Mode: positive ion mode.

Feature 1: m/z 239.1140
* 113.0823[12] C4H9N4+
* 137.0824[20] C6H9N4+
* 155.0928[27] C6H11N4O+
* 161.0823[29] C8H9N4+
* 179.0929[76] C8H11N4O+
* 197.1035[100] C8H13N4O2+
Result: Likely formula C10H14N4O3 ([M+H]+, ion C10H15N4O3+). Estimated probability 0.80. Observed at 38 s.

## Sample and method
Acquired on: Q Exactive
Method: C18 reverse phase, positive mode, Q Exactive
Run type: blank
Project: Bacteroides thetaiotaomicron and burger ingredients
